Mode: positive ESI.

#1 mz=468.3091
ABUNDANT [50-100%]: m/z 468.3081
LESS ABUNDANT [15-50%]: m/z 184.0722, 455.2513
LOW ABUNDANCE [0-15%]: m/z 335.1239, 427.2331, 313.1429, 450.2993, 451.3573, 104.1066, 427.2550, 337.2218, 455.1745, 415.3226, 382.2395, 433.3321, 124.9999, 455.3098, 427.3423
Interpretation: Fragments are those of a lysophosphatidylcholine. Mass fits LPC 14:0, C22H46NO7P, as [M+H]+. The spectrum gives chain length, not branching or attachment site. RT 67 s.
Peaks: 104.1066 = C5H14NO+; 124.9999 = C2H6O4P+; 184.0722 = C5H15NO4P+; 450.2993 = C22H45NO6P+ (loss of H2O); 468.3081 = C22H47NO7P+ precursor

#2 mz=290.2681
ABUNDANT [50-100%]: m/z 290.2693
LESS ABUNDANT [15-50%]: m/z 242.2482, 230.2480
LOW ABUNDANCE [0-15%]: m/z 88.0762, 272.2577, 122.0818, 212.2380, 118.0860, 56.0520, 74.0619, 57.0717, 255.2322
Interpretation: Best ion formula, uncertain: C16H36NO3+. RT 49 s.
Peaks: 88.0762 = C4H10NO+; 118.0860 = C5H12NO2+ (loss of C11H24O); 122.0818 = C4H12NO3+ (loss of C12H24); 212.2380 = C14H30N+ (loss of C2H6O3); 230.2480 = C14H32NO+ (loss of C2H4O2); 242.2482 = C15H32NO+ (loss of CH4O2); 272.2577 = C16H34NO2+ (loss of H2O); 290.2693 = C16H36NO3+ precursor

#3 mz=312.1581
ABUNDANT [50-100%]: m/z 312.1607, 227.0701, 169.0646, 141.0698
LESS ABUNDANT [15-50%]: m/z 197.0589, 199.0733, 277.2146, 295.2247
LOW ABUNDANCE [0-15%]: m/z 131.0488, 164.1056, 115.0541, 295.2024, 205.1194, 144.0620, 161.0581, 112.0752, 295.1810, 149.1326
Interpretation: The ion is C19H22NO3+. Class: Benzodioxoles. RT 46 s.
Peaks: 112.0752 = C6H10NO+; 115.0541 = C9H7+ (loss of C10H15NO3); 131.0488 = C9H7O+ (loss of C10H15NO2); 141.0698 = C11H9+ (loss of C8H13NO3); 149.1326 = C11H17+ (loss of C8H5NO3); 169.0646 = C12H9O+ (loss of C7H13NO2); 197.0589 = C13H9O2+ (loss of C6H13NO); 227.0701 = C14H11O3+ (loss of C5H11N); 312.1607 = C19H22NO3+ precursor

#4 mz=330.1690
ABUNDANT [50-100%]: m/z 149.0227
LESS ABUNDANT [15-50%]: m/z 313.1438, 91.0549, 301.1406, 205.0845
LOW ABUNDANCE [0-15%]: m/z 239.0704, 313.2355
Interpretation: [M+NH4]+ of C19H20O4: Benzyl butyl phthalate, CCCCOC(=O)c1ccccc1C(=O)OCc1ccccc1, or an isomer much like it. Class: Benzene and substituted derivatives. RT 66 s.
Peaks: 91.0549 = C7H7+; 149.0227 = C8H5O3+ (loss of C11H19NO); 313.1438 = C19H21O4+ (loss of NH3)
Structure candidates for C19H20O4 [M+NH4]+, most likely first: Benzyl butyl phthalate, CCCCOC(=O)c1ccccc1C(=O)OCc1ccccc1, p=98%; other, p=2%

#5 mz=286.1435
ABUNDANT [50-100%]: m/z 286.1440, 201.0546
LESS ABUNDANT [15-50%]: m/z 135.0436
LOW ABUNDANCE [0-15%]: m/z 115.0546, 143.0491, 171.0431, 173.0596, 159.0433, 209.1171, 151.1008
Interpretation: Neutral formula C17H19NO3 ([M+H]+); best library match Piperine, SMILES c12cc(C=CC=CC(=O)N3CCCCC3)ccc1OCO2. (Alkaloids and derivatives). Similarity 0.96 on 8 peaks. RT 35 s.
Peaks: 115.0546 = C9H7+ (loss of C8H13NO3); 135.0436 = C8H7O2+ (loss of C9H13NO); 143.0491 = C10H7O+ (loss of C7H13NO2); 159.0433 = C10H7O2+ (loss of C7H13NO); 171.0431 = C11H7O2+ (loss of C6H13NO); 173.0596 = C11H9O2+ from *C=CC=Cc1ccc2c(c1)OCO2; 201.0546 = C12H9O3+ from *C(=O)C=CC=Cc1ccc2c(c1)OCO2; 286.1440 = C17H20NO3+ precursor

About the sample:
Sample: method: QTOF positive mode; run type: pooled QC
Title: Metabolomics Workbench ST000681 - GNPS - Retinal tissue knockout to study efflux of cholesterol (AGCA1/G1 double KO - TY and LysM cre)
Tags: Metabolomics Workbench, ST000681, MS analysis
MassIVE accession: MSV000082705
